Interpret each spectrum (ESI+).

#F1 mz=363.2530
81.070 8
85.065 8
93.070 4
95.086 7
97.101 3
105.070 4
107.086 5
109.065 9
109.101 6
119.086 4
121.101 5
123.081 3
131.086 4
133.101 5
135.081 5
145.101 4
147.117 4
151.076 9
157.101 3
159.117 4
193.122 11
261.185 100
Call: The ion is C22H35O4+. RT 10.2 min.
Peaks:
m/z 81.070 C6H9+
m/z 85.065 C5H9O+
m/z 93.070 C7H9+
m/z 95.086 C7H11+
m/z 105.070 C8H9+
m/z 107.086 C8H11+
m/z 109.065 C7H9O+
m/z 109.101 C8H13+
m/z 121.101 C9H13+
m/z 131.086 C10H11+
m/z 133.101 C10H13+
m/z 135.081 C9H11O+
m/z 151.076 C9H11O2+
m/z 193.122 C12H17O2+
m/z 261.185 C17H25O2+

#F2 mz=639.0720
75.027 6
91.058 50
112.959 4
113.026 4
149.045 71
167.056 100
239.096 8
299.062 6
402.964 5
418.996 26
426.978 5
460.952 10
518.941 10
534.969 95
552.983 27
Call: Unknown. RT 11.4 min.

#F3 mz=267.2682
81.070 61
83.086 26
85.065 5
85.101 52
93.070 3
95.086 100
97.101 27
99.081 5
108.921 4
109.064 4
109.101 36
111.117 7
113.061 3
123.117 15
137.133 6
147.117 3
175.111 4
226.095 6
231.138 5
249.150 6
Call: The ion is C18H35O+. Likely class: Fatty Acyls. RT 12.1 min.
Structure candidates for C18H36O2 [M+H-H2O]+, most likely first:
stearic acid, CCCCCCCCCCCCCCCCCC(=O)O, p=10%
something else, p=90%
Peaks:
m/z 81.070 C6H9+
m/z 83.086 C6H11+
m/z 85.065 C5H9O+
m/z 85.101 C6H13+
m/z 95.086 C7H11+
m/z 97.101 C7H13+
m/z 99.081 C6H11O+
m/z 109.101 C8H13+
m/z 111.117 C8H15+
m/z 123.117 C9H15+
m/z 137.133 C10H17+

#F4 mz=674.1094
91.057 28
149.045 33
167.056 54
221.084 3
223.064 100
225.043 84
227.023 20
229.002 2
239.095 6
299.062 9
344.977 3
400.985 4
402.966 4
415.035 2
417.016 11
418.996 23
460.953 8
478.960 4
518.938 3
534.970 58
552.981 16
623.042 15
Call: No confident match or formula. RT 11.4 min.

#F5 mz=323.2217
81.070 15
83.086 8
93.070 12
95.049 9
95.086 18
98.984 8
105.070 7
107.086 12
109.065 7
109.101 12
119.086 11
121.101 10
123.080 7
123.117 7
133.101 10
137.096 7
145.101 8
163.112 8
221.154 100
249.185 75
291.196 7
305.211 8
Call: Level 3: related to the [M+H-H2O]+ ion of Walleminone, C=C1CC(O)C(O)C(C)C(=O)CC2C1CC2(C)C, with +C4H8O2 (+88.0524 Da). (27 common, 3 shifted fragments) Ion formula C19H31O4+. Treat the relationship as a lead only. RT 10.4 min.
Peaks:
m/z 81.070 C6H9+
m/z 83.086 C6H11+
m/z 93.070 C7H9+
m/z 95.086 C7H11+
m/z 105.070 C8H9+
m/z 107.086 C8H11+
m/z 109.065 C7H9O+
m/z 109.101 C8H13+
m/z 119.086 C9H11+
m/z 121.101 C9H13+
m/z 123.080 C8H11O+
m/z 123.117 C9H15+
m/z 133.101 C10H13+
m/z 137.096 C9H13O+
m/z 145.101 C11H13+
m/z 163.112 C11H15O+
m/z 221.154 C14H21O2+
m/z 249.185 C16H25O2+
m/z 305.211 C19H29O3+

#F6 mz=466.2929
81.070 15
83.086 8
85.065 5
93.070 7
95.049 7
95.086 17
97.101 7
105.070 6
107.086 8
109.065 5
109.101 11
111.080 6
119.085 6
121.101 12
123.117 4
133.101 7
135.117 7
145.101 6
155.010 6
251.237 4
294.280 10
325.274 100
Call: Level 3: LPE 17:1 | C22H44NO7P | [M+H]+. RT 10.2 min.
Peaks:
m/z 81.070 C6H9+
m/z 83.086 C6H11+
m/z 85.065 C5H9O+
m/z 93.070 C7H9+
m/z 95.049 C6H7O+
m/z 95.086 C7H11+
m/z 97.101 C7H13+
m/z 105.070 C8H9+
m/z 107.086 C8H11+
m/z 109.065 C7H9O+
m/z 109.101 C8H13+
m/z 111.080 C7H11O+
m/z 119.085 C9H11+
m/z 121.101 C9H13+
m/z 123.117 C9H15+
m/z 133.101 C10H13+
m/z 135.117 C10H15+
m/z 145.101 C11H13+
m/z 155.010 C3H8O5P+
m/z 251.237 C17H31O+
m/z 294.280 C19H36NO+
m/z 325.274 C20H37O3+

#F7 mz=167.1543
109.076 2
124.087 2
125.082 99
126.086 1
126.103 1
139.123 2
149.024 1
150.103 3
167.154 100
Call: No annotation. RT 11.7 min.

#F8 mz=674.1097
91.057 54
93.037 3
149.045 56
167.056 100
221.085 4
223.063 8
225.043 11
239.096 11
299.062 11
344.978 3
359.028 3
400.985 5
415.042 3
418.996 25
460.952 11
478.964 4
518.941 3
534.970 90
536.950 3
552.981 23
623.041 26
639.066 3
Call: Unassigned. RT 11.6 min.

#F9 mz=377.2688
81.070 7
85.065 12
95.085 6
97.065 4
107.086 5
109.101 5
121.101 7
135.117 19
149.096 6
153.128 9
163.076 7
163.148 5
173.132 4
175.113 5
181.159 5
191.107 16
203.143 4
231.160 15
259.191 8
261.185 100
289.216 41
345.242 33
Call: The ion is C23H37O4+. RT 11.6 min.
Peaks:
m/z 81.070 C6H9+
m/z 85.065 C5H9O+
m/z 95.085 C7H11+
m/z 97.065 C6H9O+
m/z 107.086 C8H11+
m/z 109.101 C8H13+
m/z 121.101 C9H13+
m/z 135.117 C10H15+
m/z 149.096 C10H13O+
m/z 153.128 C10H17O+
m/z 163.076 C10H11O2+
m/z 163.148 C12H19+
m/z 173.132 C13H17+
m/z 175.113 C12H15O+
m/z 181.159 C12H21O+
m/z 191.107 C12H15O2+
m/z 231.160 C12H23O4+
m/z 259.191 C14H27O4+
m/z 261.185 C17H25O2+
m/z 289.216 C19H29O2+
m/z 345.242 C22H33O3+

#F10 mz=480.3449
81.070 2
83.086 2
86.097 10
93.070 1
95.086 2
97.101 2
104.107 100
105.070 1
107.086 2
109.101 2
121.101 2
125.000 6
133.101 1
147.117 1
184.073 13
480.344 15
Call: The ion is C24H51NO6P+. RT 10.2 min.
Peaks:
m/z 86.097 C5H12N+
m/z 104.107 C5H14NO+
m/z 125.000 C2H6O4P+
m/z 184.073 C5H15NO4P+
m/z 480.344 C24H51NO6P+ precursor

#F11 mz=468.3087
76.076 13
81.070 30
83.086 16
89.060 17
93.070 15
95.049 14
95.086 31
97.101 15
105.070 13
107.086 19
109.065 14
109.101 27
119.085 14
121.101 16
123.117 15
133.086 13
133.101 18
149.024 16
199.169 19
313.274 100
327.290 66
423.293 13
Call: [M+H]+ of LPE 17:0, C22H46NO7P (rule-based lipid annotation). The spectrum gives chain length, not branching or attachment site. RT 10.4 min.
Peaks:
m/z 76.076 C3H10NO+
m/z 81.070 C6H9+
m/z 83.086 C6H11+
m/z 89.060 C4H9O2+
m/z 93.070 C7H9+
m/z 95.049 C6H7O+
m/z 95.086 C7H11+
m/z 97.101 C7H13+
m/z 105.070 C8H9+
m/z 107.086 C8H11+
m/z 109.065 C7H9O+
m/z 109.101 C8H13+
m/z 119.085 C9H11+
m/z 121.101 C9H13+
m/z 123.117 C9H15+
m/z 133.086 C6H13O3+
m/z 133.101 C10H13+
m/z 149.024 C8H5O3+
m/z 199.169 C12H23O2+
m/z 313.274 C19H37O3+
m/z 327.290 C20H39O3+

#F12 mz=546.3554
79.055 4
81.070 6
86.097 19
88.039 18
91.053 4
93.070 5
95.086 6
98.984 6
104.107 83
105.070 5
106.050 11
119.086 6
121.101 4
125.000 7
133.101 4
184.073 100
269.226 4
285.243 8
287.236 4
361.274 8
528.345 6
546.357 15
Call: Level 3: LPC 20:3 | C28H52NO7P | [M+H]+. Double-bond position and branching are not determined. RT 10.3 min.
Peaks:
m/z 81.070 C6H9+
m/z 86.097 C5H12N+
m/z 88.039 C3H6NO2+
m/z 91.053 C7H7+
m/z 93.070 C7H9+
m/z 95.086 C7H11+
m/z 98.984 H4O4P+
m/z 104.107 C5H14NO+
m/z 105.070 C8H9+
m/z 106.050 C3H8NO3+
m/z 119.086 C9H11+
m/z 121.101 C9H13+
m/z 125.000 C2H6O4P+
m/z 133.101 C10H13+
m/z 184.073 C5H15NO4P+
m/z 285.243 C17H33O3+
m/z 361.274 C23H37O3+
m/z 528.345 C28H51NO6P+
m/z 546.357 C28H53NO7P+ precursor

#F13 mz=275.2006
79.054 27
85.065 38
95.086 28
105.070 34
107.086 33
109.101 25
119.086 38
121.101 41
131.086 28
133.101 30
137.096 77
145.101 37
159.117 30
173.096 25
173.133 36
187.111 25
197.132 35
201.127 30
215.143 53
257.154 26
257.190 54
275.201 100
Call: The ion is C18H27O2+. RT 10.2 min.
Structure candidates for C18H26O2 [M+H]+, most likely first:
CC(=O)CCC=C(C)C=CC1C(C)=CC(=O)CC1(C)C, p=6%
CC(=O)C=CC=C(C)C=CC1=C(C)C(O)CCC1(C)C, p=4%
CC(=O)C=CC=C(C)C=CC12OC1(C)CCCC2(C)C, p=4%
something else, p=86%
Peaks:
m/z 79.054 C6H7+
m/z 85.065 C5H9O+
m/z 95.086 C7H11+
m/z 105.070 C8H9+
m/z 107.086 C8H11+
m/z 109.101 C8H13+
m/z 119.086 C9H11+
m/z 121.101 C9H13+
m/z 131.086 C10H11+
m/z 133.101 C10H13+
m/z 137.096 C9H13O+
m/z 145.101 C11H13+
m/z 159.117 C12H15+
m/z 173.096 C12H13O+
m/z 173.133 C13H17+
m/z 187.111 C13H15O+
m/z 197.132 C15H17+
m/z 201.127 C14H17O+
m/z 215.143 C15H19O+
m/z 257.190 C18H25O+
m/z 275.201 C18H27O2+ precursor

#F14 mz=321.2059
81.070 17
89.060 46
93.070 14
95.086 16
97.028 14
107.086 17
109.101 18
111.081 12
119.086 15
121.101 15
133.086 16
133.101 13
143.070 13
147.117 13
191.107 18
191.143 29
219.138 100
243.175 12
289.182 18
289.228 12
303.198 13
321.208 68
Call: No annotation. RT 10.1 min.

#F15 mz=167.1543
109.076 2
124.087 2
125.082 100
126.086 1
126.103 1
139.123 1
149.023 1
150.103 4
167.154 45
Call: Unknown. RT 11.9 min.

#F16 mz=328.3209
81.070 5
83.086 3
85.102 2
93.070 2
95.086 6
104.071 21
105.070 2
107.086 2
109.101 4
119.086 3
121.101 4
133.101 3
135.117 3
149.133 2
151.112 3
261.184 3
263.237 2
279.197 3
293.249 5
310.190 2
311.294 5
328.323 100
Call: The ion is C20H42NO2+. RT 10.4 min.
Peaks:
m/z 81.070 C6H9+
m/z 83.086 C6H11+
m/z 85.102 C6H13+
m/z 93.070 C7H9+
m/z 95.086 C7H11+
m/z 105.070 C8H9+
m/z 107.086 C8H11+
m/z 109.101 C8H13+
m/z 119.086 C9H11+
m/z 121.101 C9H13+
m/z 133.101 C10H13+
m/z 135.117 C10H15+
m/z 149.133 C11H17+
m/z 151.112 C10H15O+
m/z 311.294 C20H39O2+
m/z 328.323 C20H42NO2+ precursor

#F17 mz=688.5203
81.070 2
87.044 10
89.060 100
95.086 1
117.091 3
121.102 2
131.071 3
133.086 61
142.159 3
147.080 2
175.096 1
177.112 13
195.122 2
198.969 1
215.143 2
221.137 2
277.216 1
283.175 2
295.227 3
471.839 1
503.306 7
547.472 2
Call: C34H74NO12+; most likely C34H70O12 as [M+NH4]+. No structure assigned. Likely class: Organooxygen compounds. RT 10.8 min.
Structure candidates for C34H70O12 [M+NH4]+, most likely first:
CCCCCCCCCCCCOCCOCCOCCOCCOCCOCCOCCOCCOCCOCCOCCO, p=36%
CCCCCCCCCCC(C)OCCOCCOCCOCCOCCOCCOCCOCCOCCOCCOCCO (in silico), p=4%
something else, p=60%
Peaks:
m/z 87.044 C4H7O2+
m/z 89.060 C4H9O2+
m/z 133.086 C6H13O3+
m/z 177.112 C8H17O4+
m/z 503.306 C22H47O12+

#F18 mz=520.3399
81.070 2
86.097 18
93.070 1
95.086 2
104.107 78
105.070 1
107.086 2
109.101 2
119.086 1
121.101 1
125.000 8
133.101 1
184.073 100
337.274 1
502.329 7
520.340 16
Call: Fragments are those of a lysophosphatidylcholine. Mass fits LPC 18:2, C26H50NO7P, as [M+H]+. RT 10.1 min.
Peaks:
m/z 86.097 C5H12N+
m/z 104.107 C5H14NO+
m/z 125.000 C2H6O4P+
m/z 184.073 C5H15NO4P+
m/z 502.329 C26H49NO6P+
m/z 520.340 C26H51NO7P+ precursor

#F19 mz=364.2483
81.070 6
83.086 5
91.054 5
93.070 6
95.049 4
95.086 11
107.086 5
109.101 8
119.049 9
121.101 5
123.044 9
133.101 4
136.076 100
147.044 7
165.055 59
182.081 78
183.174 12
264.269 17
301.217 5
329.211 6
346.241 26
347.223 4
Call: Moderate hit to N-Dodecanoyl-L-Tyrosine, CCCCCCCCCCCC(=O)NC(Cc1ccc(O)cc1)C(=O)O; C21H33NO4 as [M+H]+. The formula is firmer than the structure. Chain, branch and double-bond positions are not determined. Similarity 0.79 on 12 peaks. RT 10.1 min.
Peaks:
m/z 81.070 C6H9+
m/z 83.086 C6H11+
m/z 91.054 C7H7+
m/z 95.086 C7H11+
m/z 109.101 C8H13+
m/z 119.049 C8H7O+
m/z 123.044 C7H7O2+
m/z 136.076 C8H10NO+
m/z 147.044 C9H7O2+
m/z 165.055 C9H9O3+
m/z 182.081 C9H12NO3+
m/z 183.174 C12H23O+

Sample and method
Source given for the study: environmental samples
Mass spectrometer: Q Exactive
Preparation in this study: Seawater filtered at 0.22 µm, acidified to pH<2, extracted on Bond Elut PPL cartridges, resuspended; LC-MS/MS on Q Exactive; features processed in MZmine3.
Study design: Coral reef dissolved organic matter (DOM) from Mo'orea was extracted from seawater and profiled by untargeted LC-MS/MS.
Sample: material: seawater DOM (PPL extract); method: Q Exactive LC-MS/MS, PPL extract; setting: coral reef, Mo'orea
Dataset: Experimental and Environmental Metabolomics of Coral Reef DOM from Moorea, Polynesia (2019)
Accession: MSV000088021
